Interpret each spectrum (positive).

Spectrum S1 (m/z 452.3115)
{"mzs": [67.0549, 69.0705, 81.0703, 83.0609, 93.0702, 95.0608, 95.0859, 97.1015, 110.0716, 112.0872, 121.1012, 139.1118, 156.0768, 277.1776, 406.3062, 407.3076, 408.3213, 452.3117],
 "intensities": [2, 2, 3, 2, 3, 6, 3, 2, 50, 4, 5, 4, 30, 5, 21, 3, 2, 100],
 "label": ["", "", "C6H9+", "C4H7N2+", "", "C5H7N2+", "C7H11+", "", "C5H8N3+", "C5H10N3+", "", "", "C6H10N3O2+", "", "C23H40N3O3+ (CH2O2 lost)", "", "", "C24H42N3O5+ precursor"]}
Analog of FA 18:2 amide of histidine; mass difference +34.0055, +H2O2. 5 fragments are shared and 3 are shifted. Formula C24H41N3O5, [M+H]+. The formula is firmer than the structure. Observed at 245 s.

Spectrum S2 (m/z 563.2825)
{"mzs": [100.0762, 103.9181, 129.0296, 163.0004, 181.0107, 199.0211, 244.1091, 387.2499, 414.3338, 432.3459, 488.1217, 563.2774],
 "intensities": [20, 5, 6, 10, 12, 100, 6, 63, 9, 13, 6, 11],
 "label": ["", "", "", "C6H4NaO4+", "C6H6NaO5+", "C6H8NaO6+", "", "C22H36NaO4+", "", "", "", "C28H44NaO10+ precursor"]}
The ion is C28H44NaO10+. Observed at 245 s.

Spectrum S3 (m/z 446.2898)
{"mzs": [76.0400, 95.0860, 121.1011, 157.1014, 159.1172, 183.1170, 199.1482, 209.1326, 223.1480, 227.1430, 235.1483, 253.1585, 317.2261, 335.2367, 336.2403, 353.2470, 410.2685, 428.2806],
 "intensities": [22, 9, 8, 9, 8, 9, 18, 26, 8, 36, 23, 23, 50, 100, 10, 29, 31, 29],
 "label": ["C2H6NO2+", "C7H11+", "C9H13+", "C12H13+", "C12H15+", "C14H15+", "C15H19+", "C16H17+", "C17H19+", "C16H19O+", "C18H19+", "C18H21O+", "C24H29+", "C24H31O+", "", "C24H33O2+ (C2H7NO3 lost)", "C26H36NO3+ (2 H2O lost)", "C26H38NO4+ (H2O lost)"]}
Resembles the [M+H-H2O]+ spectrum of glycocholic acid (CC(CCC(O)=NCC(=O)O)C1CCC2C3C(O)CC4CC(O)CCC4(C)C3CC(O)C12C, m/z 448.3057); the precursor differs by -H2. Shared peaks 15, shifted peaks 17. That gives C26H40NO5+. The scaffold is a hypothesis. Observed at 250 s.

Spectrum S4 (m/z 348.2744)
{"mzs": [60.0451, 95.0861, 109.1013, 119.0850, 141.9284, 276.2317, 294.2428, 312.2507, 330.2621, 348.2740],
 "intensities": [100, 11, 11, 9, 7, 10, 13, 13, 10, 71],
 "label": ["C2H6NO+", "C7H11+", "C8H13+", "C9H11+", "", "C18H30NO+ (H8O4 lost)", "C18H32NO2+ (3 H2O lost)", "", "", "C18H38NO5+ precursor"]}
Ion C18H38NO5+, likely [M+H]+ of C18H37NO5; structure open. Observed at 254 s.

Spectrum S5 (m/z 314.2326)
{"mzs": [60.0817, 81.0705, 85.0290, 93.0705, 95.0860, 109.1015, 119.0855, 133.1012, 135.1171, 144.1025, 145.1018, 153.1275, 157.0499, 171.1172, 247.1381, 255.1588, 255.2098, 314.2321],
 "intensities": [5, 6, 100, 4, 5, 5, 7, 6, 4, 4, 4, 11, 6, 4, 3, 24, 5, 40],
 "label": ["C3H10N+", "C6H9+", "C4H5O2+", "C7H9+", "C7H11+", "C8H13+", "C9H11+", "C10H13+", "", "C7H14NO2+", "C11H13+", "C10H17O+", "C7H9O4+", "C13H15+", "", "C14H23O4+ (C3H9N lost)", "", "C17H32NO4+ precursor"]}
acylcarnitine; CAR 10:1; C17H31NO4; [M+H]+. Observed at 255 s.

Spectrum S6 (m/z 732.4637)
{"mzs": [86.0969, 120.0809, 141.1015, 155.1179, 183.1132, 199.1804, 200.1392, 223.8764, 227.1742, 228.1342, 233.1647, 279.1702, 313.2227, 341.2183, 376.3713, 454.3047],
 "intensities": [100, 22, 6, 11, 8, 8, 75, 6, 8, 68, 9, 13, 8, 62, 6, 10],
 "label": ["C5H12N+", "C8H10N+", "C7H13N2O+", "C8H15N2O+", "C9H15N2O2+", "C11H23N2O+", "C9H18N3O2+", "", "", "C10H18N3O3+", "C14H21N2O+", "C15H23N2O3+", "", "", "", ""]}
Ion C37H62N7O8+, likely [M+H]+ of C37H61N7O8; structure open. Observed at 259 s.

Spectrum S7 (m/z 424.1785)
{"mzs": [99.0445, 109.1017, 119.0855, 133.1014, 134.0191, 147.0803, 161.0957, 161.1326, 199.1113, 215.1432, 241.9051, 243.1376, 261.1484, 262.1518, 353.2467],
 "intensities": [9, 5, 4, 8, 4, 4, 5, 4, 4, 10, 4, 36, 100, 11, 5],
 "label": ["C5H7O2+", "C8H13+", "", "C10H13+", "", "C10H11O+", "C11H13O+", "C12H17+", "C14H15O+", "C15H19O+", "", "C16H19O2+", "C16H21O3+", "", ""]}
The ion is C21H30NO6S+. Observed at 266 s.

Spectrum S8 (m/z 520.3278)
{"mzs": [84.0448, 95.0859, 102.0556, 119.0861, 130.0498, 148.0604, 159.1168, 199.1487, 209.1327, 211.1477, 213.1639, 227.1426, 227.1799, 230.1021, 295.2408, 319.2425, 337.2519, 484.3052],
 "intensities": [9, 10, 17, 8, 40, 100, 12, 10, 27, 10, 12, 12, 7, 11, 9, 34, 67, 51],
 "label": ["C4H6NO+", "C7H11+", "C4H8NO2+", "C9H11+", "C5H8NO3+", "C5H10NO4+", "C12H15+", "C15H19+", "C16H17+", "C16H19+", "C16H21+", "C16H19O+", "C17H23+", "C10H16NO5+", "", "", "C24H33O+", "C29H42NO5+ (2 H2O lost)"]}
The ion is C29H46NO7+. Likely class: Steroids and steroid derivatives. Observed at 267 s.

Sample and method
Source: Rattus norvegicus
MS platform: Q Exactive
Material: feces
Time: time point 3
Treatment: prebiotic diet (GOS and polydextrose)
Sleep: sleep deprivation
Extract: methanol-water methanol-water (1:1)
Method: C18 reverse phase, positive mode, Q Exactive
Strain: Sprague Dawley
Latitude and longitude as deposited: 42.06 N, 87.67 W
Project: ONR Primary - Stool and Plasma
